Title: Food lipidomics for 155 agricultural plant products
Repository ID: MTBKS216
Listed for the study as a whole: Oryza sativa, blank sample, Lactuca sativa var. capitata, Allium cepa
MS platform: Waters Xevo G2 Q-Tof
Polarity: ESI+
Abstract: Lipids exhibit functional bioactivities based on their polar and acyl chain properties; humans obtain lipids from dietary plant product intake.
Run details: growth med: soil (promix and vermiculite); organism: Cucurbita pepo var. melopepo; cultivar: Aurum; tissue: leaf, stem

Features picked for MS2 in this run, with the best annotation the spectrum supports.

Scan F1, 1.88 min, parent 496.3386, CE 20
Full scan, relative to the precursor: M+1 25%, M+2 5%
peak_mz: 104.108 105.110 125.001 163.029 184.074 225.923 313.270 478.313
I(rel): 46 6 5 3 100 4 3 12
annotation: [C5H14NO+] - [C2H6O4P+] - - - - -
Assignment: LPC 16:0, C24H50NO7P, [M+H]+; lysophosphatidylcholine by its class-specific fragments. The spectrum gives chain length, not branching or attachment site.

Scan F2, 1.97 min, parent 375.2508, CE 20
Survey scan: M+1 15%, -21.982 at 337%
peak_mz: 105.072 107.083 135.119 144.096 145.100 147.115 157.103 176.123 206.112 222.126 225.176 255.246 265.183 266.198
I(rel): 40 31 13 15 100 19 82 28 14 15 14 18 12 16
annotation: - - - - - - [C12H13+] - - - - - - -
Assignment: Composition C21H36NaO4+; not identified further. Another ion of the same compound would help confirm this.

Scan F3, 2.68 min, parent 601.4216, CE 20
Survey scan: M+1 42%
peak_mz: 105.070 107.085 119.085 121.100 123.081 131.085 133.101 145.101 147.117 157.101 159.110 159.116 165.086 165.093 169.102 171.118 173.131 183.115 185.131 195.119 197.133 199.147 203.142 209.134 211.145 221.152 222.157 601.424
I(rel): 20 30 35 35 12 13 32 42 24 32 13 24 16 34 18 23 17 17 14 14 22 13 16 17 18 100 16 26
annotation: [C8H9+] [C8H11+] [C9H11+] - [C8H11O+] [C10H11+] [C10H13+] [C11H13+] [C11H15+] [C12H13+] - [C12H15+] - [C10H13O2+] [C13H13+] [C13H15+] [C13H17+] [C14H15+] [C14H17+] [C15H15+] [C15H17+] [C15H19+] [C14H19O+] [C16H17+] - [C14H21O2+] - [C40H57O4+ precursor]
Assignment: Composition C40H57O4+; not identified further.

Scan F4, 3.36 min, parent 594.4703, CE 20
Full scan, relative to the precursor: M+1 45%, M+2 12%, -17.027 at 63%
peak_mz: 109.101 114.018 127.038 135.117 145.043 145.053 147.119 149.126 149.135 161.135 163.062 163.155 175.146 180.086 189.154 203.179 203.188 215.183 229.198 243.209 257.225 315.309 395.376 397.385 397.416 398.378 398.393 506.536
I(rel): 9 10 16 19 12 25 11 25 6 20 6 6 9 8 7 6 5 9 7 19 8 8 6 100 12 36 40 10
annotation: [C8H13+] - [C6H7O3+] [C10H15+] - - - - - - - - - [C6H14NO5+] - [C15H23+] - - - [C18H27+] [C19H29+] - - [C29H49+] - [C28H48N+] - -
Assignment: Composition C35H64NO6+; not identified further. Likely class: Steroids and steroid derivatives.

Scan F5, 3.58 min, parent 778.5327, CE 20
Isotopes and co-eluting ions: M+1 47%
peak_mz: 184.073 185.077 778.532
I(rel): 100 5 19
annotation: [C5H15NO4P+] - [C44H77NO8P+ precursor]
Assignment: Fragments are those of a phosphatidylcholine. Mass fits PC 36:6, C44H76NO8P, as [M+H]+. Only the total of carbons and double bonds is known.

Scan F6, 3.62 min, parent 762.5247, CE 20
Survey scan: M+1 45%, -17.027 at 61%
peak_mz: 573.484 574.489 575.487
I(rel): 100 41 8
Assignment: Fragments are those of a phosphatidylglycerol (or its isomer BMP). Mass fits PG 34:3, C40H73O10P, as [M+NH4]+.

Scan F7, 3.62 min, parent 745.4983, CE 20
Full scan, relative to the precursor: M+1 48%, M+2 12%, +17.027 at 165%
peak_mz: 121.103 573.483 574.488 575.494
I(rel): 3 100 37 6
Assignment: C40H74O10P+; most likely C40H73O10P as [M+H]+. No structure assigned.

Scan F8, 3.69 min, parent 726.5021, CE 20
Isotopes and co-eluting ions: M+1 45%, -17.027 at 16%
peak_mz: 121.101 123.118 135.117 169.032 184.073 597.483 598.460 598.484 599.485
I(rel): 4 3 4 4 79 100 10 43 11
annotation: - - - - [C5H15NO4P+] - [C34H65NO5P+] - -
Assignment: phosphatidylcholine; PC 32:4; C40H72NO8P; [M+H]+.

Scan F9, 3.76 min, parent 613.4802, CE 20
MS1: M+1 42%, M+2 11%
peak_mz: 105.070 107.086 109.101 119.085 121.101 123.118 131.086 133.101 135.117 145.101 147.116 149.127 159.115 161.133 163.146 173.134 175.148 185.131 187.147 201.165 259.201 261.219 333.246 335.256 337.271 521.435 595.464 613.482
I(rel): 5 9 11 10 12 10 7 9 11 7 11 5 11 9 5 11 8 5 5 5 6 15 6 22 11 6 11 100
annotation: [C8H9+] [C8H11+] [C8H13+] [C9H11+] - [C9H15+] [C10H11+] [C10H13+] [C10H15+] [C11H13+] [C11H15+] - [C12H15+] [C12H17+] - [C13H17+] [C13H19+] [C14H17+] [C14H19+] [C15H21+] - [C18H29O+] [C21H33O3+] [C21H35O3+] [C21H37O3+] [C36H57O2+ (loss of C3H8O3)] - [C39H65O5+ precursor]
Assignment: C39H65O5+; most likely C39H64O5 as [M+H]+. No structure assigned.

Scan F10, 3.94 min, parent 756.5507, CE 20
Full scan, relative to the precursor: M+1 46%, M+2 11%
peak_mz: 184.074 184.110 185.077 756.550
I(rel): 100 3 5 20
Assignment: Level 3: PC 34:3 | C42H78NO8P | [M+H]+. Sum composition; the individual chains are not resolved.

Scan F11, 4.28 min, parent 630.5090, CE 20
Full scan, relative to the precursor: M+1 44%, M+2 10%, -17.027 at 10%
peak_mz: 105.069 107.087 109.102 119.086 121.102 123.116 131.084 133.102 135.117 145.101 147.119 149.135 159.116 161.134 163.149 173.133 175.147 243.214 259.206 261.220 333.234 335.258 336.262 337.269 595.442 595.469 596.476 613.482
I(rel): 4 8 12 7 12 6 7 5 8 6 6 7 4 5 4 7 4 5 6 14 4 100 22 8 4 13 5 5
annotation: [C8H9+] - [C8H13+] [C9H11+] - [C9H15+] [C10H11+] [C10H13+] [C10H15+] [C11H13+] - - [C12H15+] [C12H17+] [C12H19+] [C13H17+] [C13H19+] - [C18H27O+] [C18H29O+] - [C21H35O3+] - - - [C39H63O4+ (loss of H2O + NH3)] - [C39H65O5+ (loss of NH3)]
Assignment: Head-group and chain ions give diacylglycerol: DG 18:3_18:3, C39H64O5, [M+NH4]+.

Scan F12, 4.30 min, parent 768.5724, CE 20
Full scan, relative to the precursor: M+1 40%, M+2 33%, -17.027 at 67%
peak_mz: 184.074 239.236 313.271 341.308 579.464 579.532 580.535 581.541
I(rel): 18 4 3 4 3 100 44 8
annotation: - [C16H31O+] - - - - - -
Assignment: Fragments are those of a phosphatidylglycerol (or its isomer BMP). Mass fits PG 34:0, C40H79O10P, as [M+NH4]+.

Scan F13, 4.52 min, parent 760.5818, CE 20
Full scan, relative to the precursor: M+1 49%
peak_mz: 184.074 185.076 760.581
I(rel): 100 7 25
annotation: [C5H15NO4P+] - [C42H83NO8P+ precursor]
Assignment: C42H83NO8P+; most likely C42H82NO8P as [M+H]+. No structure assigned. Likely class: Glycerophospholipids.

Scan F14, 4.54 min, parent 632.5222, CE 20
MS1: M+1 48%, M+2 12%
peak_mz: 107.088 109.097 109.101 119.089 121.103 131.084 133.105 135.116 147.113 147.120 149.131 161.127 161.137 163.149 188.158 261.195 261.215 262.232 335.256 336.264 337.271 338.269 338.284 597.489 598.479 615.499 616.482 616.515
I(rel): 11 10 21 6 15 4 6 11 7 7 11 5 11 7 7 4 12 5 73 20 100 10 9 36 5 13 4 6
annotation: - - [C8H13+] - - [C10H11+] - [C10H15+] - - [C11H17+] - - [C12H19+] - - - - [C21H35O3+] - [C21H37O3+] [C20H36NO3+] [C24H36N+] [C39H65O4+ (loss of H2O + NH3)] [C38H64NO4+ (loss of CH6O)] [C39H67O5+ (loss of NH3)] - -
Assignment: diacylglycerol; DG 18:2_18:3; C39H66O5; [M+NH4]+.

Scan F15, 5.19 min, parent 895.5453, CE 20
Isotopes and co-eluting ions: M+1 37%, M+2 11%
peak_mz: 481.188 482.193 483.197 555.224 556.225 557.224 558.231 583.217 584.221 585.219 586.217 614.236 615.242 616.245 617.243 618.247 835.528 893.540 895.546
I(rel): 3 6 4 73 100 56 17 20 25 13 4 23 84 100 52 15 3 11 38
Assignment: Unassigned.

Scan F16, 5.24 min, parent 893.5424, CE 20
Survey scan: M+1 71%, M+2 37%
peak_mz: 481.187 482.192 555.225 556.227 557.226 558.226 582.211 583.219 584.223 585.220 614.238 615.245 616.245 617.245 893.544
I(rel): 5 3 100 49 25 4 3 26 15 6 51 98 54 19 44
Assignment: No annotation.

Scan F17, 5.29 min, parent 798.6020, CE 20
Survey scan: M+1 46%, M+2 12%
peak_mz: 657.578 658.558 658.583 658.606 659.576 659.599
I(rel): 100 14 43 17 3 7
annotation: [C43H77O4+] - - - - [C43H79O4+]
Assignment: Level 3: PE 40:3 | C45H84NO8P | [M+H]+.

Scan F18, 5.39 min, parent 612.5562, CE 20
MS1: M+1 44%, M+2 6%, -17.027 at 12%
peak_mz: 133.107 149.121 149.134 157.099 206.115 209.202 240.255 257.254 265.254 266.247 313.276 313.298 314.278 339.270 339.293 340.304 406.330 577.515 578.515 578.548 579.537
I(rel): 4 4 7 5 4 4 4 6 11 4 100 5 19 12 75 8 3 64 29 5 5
annotation: - - - - - - - - [C18H33O+] - - - - - [C21H39O3+] - - [C37H69O4+ (loss of H2O + NH3)] [C36H68NO4+ (loss of CH6O)] - -
Assignment: Composition C37H74NO5+; not identified further.

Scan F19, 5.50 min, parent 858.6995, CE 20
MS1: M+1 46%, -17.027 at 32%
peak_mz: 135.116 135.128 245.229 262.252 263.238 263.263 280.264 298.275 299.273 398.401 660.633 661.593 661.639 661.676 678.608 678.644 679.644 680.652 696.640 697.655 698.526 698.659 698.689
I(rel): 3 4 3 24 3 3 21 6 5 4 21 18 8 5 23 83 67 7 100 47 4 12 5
annotation: - - - [C18H32N+] - - [C18H34NO+] [C18H36NO2+] [C22H35+] - [C43H82NO3+] [C39H81O7+] - - [C42H80NO5+] [C43H84NO4+] [C47H83O2+] [C43H86NO4+] - [C47H85O3+] - - [C47H88NO2+]
Assignment: C49H96NO10+; most likely C49H95NO10 as [M+H]+. No structure assigned. Likely class: Sphingolipids.

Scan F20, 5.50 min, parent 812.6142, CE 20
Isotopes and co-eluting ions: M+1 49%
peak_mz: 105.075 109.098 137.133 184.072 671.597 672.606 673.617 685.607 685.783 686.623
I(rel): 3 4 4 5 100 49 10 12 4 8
annotation: - - - - [C44H79O4+] - [C44H81O4+] - - -
Assignment: phosphatidylethanolamine; PE 41:3; C46H86NO8P; [M+H]+.

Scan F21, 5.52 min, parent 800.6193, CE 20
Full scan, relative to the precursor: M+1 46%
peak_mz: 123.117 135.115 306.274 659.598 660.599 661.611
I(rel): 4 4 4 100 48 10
annotation: [C9H15+] - - [C43H79O4+] - -
Assignment: Fragments are those of a phosphatidylethanolamine. Mass fits PE 40:2, C45H86NO8P, as [M+H]+.

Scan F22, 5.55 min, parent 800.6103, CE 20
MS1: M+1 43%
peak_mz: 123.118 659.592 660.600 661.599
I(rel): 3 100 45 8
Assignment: [M+H]+ of PE 40:2, C45H86NO8P.
